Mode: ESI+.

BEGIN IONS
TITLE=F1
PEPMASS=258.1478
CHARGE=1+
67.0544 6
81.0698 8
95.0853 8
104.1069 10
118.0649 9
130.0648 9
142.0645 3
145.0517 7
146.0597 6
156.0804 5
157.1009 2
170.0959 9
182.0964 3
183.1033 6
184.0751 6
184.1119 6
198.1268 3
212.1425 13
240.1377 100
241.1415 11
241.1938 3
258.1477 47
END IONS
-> C16H20NO2+; most likely C16H19NO2 as [M+H]+. No structure assigned. Confidence 0.82. Eluted at 296 s.
Peak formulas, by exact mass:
  m/z 67.0544 C5H7+
  m/z 81.0698 C6H9+
  m/z 95.0853 C7H11+
  m/z 104.1069 C5H14NO+
  m/z 118.0649 C8H8N+
  m/z 130.0648 C9H8N+
  m/z 146.0597 C9H8NO+
  m/z 156.0804 C11H10N+
  m/z 170.0959 C12H12N+ (C4H8O2 lost)
  m/z 184.0751 C12H10NO+ (C4H10O lost)
  m/z 184.1119 C13H14N+ (C3H6O2 lost)
  m/z 212.1425 C15H18N+ (CH2O2 lost)
  m/z 240.1377 C16H18NO+ (H2O lost)
  m/z 258.1477 C16H20NO2+ (precursor)

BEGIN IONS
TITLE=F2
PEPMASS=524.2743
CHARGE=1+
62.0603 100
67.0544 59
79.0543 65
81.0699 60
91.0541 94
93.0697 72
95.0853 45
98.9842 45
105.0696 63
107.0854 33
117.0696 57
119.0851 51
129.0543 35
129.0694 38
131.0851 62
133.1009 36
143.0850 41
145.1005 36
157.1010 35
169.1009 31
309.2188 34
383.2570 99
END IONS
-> Formula C27H42NO7P ([M+H]+), rings plus double bonds: 8. No structure assigned. Eluted at 296 s.
Peak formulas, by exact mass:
  m/z 62.0603 C2H8NO+
  m/z 67.0544 C5H7+
  m/z 79.0543 C6H7+
  m/z 81.0699 C6H9+
  m/z 91.0541 C7H7+
  m/z 93.0697 C7H9+
  m/z 95.0853 C7H11+
  m/z 98.9842 H4O4P+
  m/z 105.0696 C8H9+
  m/z 107.0854 C8H11+
  m/z 117.0696 C9H9+
  m/z 119.0851 C9H11+
  m/z 129.0543 C6H9O3+
  m/z 129.0694 C10H9+
  m/z 131.0851 C10H11+
  m/z 133.1009 C10H13+
  m/z 143.0850 C11H11+
  m/z 145.1005 C11H13+
  m/z 157.1010 C12H13+
  m/z 169.1009 C13H13+
  m/z 309.2188 C15H34O4P+
  m/z 383.2570 C25H35O3+

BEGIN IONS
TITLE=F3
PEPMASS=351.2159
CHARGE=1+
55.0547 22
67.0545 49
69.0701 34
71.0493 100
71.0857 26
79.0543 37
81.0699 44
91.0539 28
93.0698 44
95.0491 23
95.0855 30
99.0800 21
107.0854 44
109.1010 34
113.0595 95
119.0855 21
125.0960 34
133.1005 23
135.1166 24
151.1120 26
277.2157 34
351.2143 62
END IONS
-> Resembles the [M+H-H2O]+ spectrum of FA 18:3;O2 (m/z 293.2111); the precursor differs by +C2H2O2. Ion formula C20H31O5+. The formula is firmer than the structure. Eluted at 302 s.
Peak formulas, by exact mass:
  m/z 55.0547 C4H7+
  m/z 67.0545 C5H7+
  m/z 69.0701 C5H9+
  m/z 71.0493 C4H7O+
  m/z 79.0543 C6H7+
  m/z 81.0699 C6H9+
  m/z 91.0539 C7H7+
  m/z 93.0698 C7H9+
  m/z 95.0491 C6H7O+
  m/z 95.0855 C7H11+
  m/z 107.0854 C8H11+
  m/z 109.1010 C8H13+
  m/z 113.0595 C6H9O2+
  m/z 119.0855 C9H11+
  m/z 125.0960 C8H13O+
  m/z 133.1005 C10H13+
  m/z 135.1166 C10H15+
  m/z 151.1120 C10H15O+
  m/z 351.2143 C20H31O5+ (precursor)

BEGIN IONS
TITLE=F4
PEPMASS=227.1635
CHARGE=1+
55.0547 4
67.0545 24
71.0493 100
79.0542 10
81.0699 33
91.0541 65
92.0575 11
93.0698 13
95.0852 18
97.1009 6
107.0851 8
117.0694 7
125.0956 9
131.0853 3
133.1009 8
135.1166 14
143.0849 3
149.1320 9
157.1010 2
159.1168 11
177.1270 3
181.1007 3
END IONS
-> Composition C13H23O3+; not identified further. Confidence 0.99. Eluted at 302 s.
Peak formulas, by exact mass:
  m/z 67.0545 C5H7+
  m/z 71.0493 C4H7O+
  m/z 79.0542 C6H7+
  m/z 81.0699 C6H9+
  m/z 91.0541 C7H7+
  m/z 93.0698 C7H9+
  m/z 95.0852 C7H11+
  m/z 97.1009 C7H13+
  m/z 107.0851 C8H11+
  m/z 117.0694 C9H9+
  m/z 125.0956 C8H13O+
  m/z 133.1009 C10H13+ (C3H10O3 lost)
  m/z 135.1166 C10H15+ (C3H8O3 lost)
  m/z 149.1320 C11H17+ (C2H6O3 lost)
  m/z 159.1168 C12H15+ (CH8O3 lost)

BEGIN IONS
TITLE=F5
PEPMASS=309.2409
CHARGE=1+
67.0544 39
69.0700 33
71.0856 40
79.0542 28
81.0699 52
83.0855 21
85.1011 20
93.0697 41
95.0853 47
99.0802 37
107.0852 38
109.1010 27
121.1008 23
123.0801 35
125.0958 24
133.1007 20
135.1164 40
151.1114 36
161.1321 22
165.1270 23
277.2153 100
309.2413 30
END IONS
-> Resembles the [M+H]+ spectrum of FA 18:3;O (m/z 295.2268); the precursor differs by +CH2. Formula C19H32O3, [M+H]+. Probably one more CH2 (methylated form or homolog); the site is not known. The scaffold is a hypothesis. Eluted at 307 s.
Peak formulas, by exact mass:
  m/z 67.0544 C5H7+
  m/z 69.0700 C5H9+
  m/z 71.0856 C5H11+
  m/z 79.0542 C6H7+
  m/z 81.0699 C6H9+
  m/z 83.0855 C6H11+
  m/z 85.1011 C6H13+
  m/z 93.0697 C7H9+
  m/z 95.0853 C7H11+
  m/z 99.0802 C6H11O+
  m/z 107.0852 C8H11+
  m/z 109.1010 C8H13+
  m/z 121.1008 C9H13+
  m/z 123.0801 C8H11O+
  m/z 125.0958 C8H13O+
  m/z 133.1007 C10H13+
  m/z 135.1164 C10H15+
  m/z 151.1114 C10H15O+
  m/z 161.1321 C12H17+
  m/z 165.1270 C11H17O+
  m/z 277.2153 C18H29O2+ (CH4O lost)
  m/z 309.2413 C19H33O3+ (precursor)

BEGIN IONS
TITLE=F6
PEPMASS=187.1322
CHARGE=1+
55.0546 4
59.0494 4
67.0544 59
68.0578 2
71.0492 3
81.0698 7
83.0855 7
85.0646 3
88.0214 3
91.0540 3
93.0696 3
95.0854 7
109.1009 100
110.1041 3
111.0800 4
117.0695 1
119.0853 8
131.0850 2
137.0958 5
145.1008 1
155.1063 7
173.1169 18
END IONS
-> C10H19O3+; most likely C10H18O3 as [M+H]+. No structure assigned. Confidence 0.99. Eluted at 307 s.
Peak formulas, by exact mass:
  m/z 59.0494 C3H7O+
  m/z 67.0544 C5H7+
  m/z 81.0698 C6H9+
  m/z 83.0855 C6H11+
  m/z 95.0854 C7H11+ (C3H8O3 lost)
  m/z 109.1009 C8H13+ (C2H6O3 lost)
  m/z 111.0800 C7H11O+ (C3H8O2 lost)
  m/z 119.0853 C9H11+ (CH8O3 lost)
  m/z 137.0958 C9H13O+ (CH6O2 lost)
  m/z 155.1063 C9H15O2+ (CH4O lost)
  m/z 173.1169 C9H17O3+ (CH2 lost)
Chance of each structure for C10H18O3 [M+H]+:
  Methyl 9-oxononanoate, COC(=O)CCCCCCCC=O: 18%
  something else: 82%

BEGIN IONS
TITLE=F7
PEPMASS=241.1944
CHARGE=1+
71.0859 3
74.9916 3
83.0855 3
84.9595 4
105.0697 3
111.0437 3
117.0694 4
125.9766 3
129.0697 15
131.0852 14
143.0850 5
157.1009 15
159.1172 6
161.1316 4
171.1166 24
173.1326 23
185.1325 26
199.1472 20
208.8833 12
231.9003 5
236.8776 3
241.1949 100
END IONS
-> Composition C18H25+; not identified further. Confidence 0.99. Eluted at 308 s.
Peak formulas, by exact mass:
  m/z 71.0859 C5H11+
  m/z 83.0855 C6H11+
  m/z 105.0697 C8H9+
  m/z 117.0694 C9H9+
  m/z 129.0697 C10H9+
  m/z 131.0852 C10H11+
  m/z 143.0850 C11H11+ (C7H14 lost)
  m/z 157.1009 C12H13+ (C6H12 lost)
  m/z 159.1172 C12H15+ (C6H10 lost)
  m/z 161.1316 C12H17+ (C6H8 lost)
  m/z 171.1166 C13H15+ (C5H10 lost)
  m/z 173.1326 C13H17+ (C5H8 lost)
  m/z 185.1325 C14H17+ (C4H8 lost)
  m/z 199.1472 C15H19+ (C3H6 lost)
  m/z 241.1949 C18H25+ (precursor)

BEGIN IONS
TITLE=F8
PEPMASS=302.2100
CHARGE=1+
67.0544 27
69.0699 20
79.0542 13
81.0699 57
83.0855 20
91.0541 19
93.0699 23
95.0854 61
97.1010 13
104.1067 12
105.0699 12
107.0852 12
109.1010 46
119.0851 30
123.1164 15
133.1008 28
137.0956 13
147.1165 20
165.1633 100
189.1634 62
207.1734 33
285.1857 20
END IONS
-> Level 4: C19H28NO2+. Eluted at 310 s.
Peak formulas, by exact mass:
  m/z 67.0544 C5H7+
  m/z 69.0699 C5H9+
  m/z 79.0542 C6H7+
  m/z 81.0699 C6H9+
  m/z 83.0855 C6H11+
  m/z 91.0541 C7H7+
  m/z 93.0699 C7H9+
  m/z 95.0854 C7H11+
  m/z 97.1010 C7H13+
  m/z 105.0699 C8H9+
  m/z 107.0852 C8H11+
  m/z 109.1010 C8H13+
  m/z 119.0851 C9H11+
  m/z 123.1164 C9H15+
  m/z 133.1008 C10H13+
  m/z 137.0956 C9H13O+
  m/z 147.1165 C11H15+
  m/z 165.1633 C12H21+
  m/z 189.1634 C14H21+
  m/z 207.1734 C14H23O+ (C5H5NO lost)

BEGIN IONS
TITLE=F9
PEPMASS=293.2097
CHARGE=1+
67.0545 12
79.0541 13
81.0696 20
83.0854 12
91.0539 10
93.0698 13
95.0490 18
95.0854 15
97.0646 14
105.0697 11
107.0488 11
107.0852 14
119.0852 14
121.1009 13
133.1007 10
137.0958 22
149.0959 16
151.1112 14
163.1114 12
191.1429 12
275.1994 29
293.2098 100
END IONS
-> Composition C18H29O3+; not identified further. Confidence 0.99. Eluted at 311 s.
Peak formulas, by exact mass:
  m/z 67.0545 C5H7+
  m/z 79.0541 C6H7+
  m/z 81.0696 C6H9+
  m/z 83.0854 C6H11+
  m/z 91.0539 C7H7+
  m/z 93.0698 C7H9+
  m/z 95.0490 C6H7O+
  m/z 95.0854 C7H11+
  m/z 97.0646 C6H9O+
  m/z 105.0697 C8H9+
  m/z 107.0488 C7H7O+
  m/z 107.0852 C8H11+
  m/z 119.0852 C9H11+
  m/z 121.1009 C9H13+
  m/z 133.1007 C10H13+
  m/z 137.0958 C9H13O+
  m/z 149.0959 C10H13O+
  m/z 151.1112 C10H15O+
  m/z 163.1114 C11H15O+
  m/z 191.1429 C13H19O+
  m/z 275.1994 C18H27O2+ (H2O lost)
  m/z 293.2098 C18H29O3+ (precursor)

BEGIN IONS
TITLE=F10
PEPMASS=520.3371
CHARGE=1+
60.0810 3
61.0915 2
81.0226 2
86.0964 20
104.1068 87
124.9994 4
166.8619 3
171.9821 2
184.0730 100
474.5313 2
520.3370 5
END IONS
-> lysophosphatidylcholine; LPC 18:2; C26H50NO7P; [M+H]+. Double-bond position and branching are not determined. Eluted at 314 s.
Peak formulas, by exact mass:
  m/z 86.0964 C5H12N+
  m/z 104.1068 C5H14NO+
  m/z 124.9994 C2H6O4P+
  m/z 184.0730 C5H15NO4P+
  m/z 520.3370 C26H51NO7P+ (precursor)

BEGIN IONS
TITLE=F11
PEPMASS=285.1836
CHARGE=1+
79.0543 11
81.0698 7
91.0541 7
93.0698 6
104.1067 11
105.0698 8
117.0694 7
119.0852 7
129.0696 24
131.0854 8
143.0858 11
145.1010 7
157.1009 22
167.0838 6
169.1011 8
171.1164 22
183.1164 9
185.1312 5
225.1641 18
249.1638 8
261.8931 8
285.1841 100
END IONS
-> Composition C19H25O2+; not identified further. Confidence 1.00. Eluted at 317 s.
Peak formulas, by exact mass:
  m/z 79.0543 C6H7+
  m/z 81.0698 C6H9+
  m/z 91.0541 C7H7+
  m/z 93.0698 C7H9+
  m/z 105.0698 C8H9+
  m/z 117.0694 C9H9+
  m/z 119.0852 C9H11+
  m/z 129.0696 C10H9+
  m/z 131.0854 C10H11+
  m/z 143.0858 C11H11+
  m/z 145.1010 C11H13+
  m/z 157.1009 C12H13+
  m/z 169.1011 C13H13+
  m/z 171.1164 C13H15+
  m/z 183.1164 C14H15+
  m/z 185.1312 C14H17+
  m/z 225.1641 C17H21+ (C2H4O2 lost)
  m/z 249.1638 C19H21+ (2 H2O lost)
  m/z 285.1841 C19H25O2+ (precursor)

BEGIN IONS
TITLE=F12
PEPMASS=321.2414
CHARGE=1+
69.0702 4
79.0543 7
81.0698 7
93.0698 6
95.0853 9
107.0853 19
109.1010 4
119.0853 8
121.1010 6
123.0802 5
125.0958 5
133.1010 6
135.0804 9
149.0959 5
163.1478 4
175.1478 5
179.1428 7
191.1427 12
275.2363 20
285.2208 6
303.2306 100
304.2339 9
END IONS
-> C20H33O3+; most likely C20H32O3 as [M+H]+. No structure assigned. Confidence 0.97. Eluted at 317 s.
Peak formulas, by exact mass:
  m/z 69.0702 C5H9+
  m/z 79.0543 C6H7+
  m/z 81.0698 C6H9+
  m/z 93.0698 C7H9+
  m/z 95.0853 C7H11+
  m/z 107.0853 C8H11+
  m/z 109.1010 C8H13+
  m/z 119.0853 C9H11+
  m/z 121.1010 C9H13+
  m/z 123.0802 C8H11O+
  m/z 125.0958 C8H13O+
  m/z 133.1010 C10H13+
  m/z 135.0804 C9H11O+
  m/z 149.0959 C10H13O+
  m/z 163.1478 C12H19+
  m/z 175.1478 C13H19+
  m/z 179.1428 C12H19O+
  m/z 191.1427 C13H19O+
  m/z 275.2363 C19H31O+ (CH2O2 lost)
  m/z 285.2208 C20H29O+ (2 H2O lost)
  m/z 303.2306 C20H31O2+ (H2O lost)

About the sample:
Organism: Mus musculus
Mass spectrometer: Q Exactive
Preparation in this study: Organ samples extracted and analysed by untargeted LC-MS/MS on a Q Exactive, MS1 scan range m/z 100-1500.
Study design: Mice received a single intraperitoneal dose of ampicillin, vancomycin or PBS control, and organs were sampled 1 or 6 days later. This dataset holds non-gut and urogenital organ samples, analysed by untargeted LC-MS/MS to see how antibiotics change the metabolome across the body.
Sample metadata: sex: female
Project: ABX 3D Mouse Plates 22-28
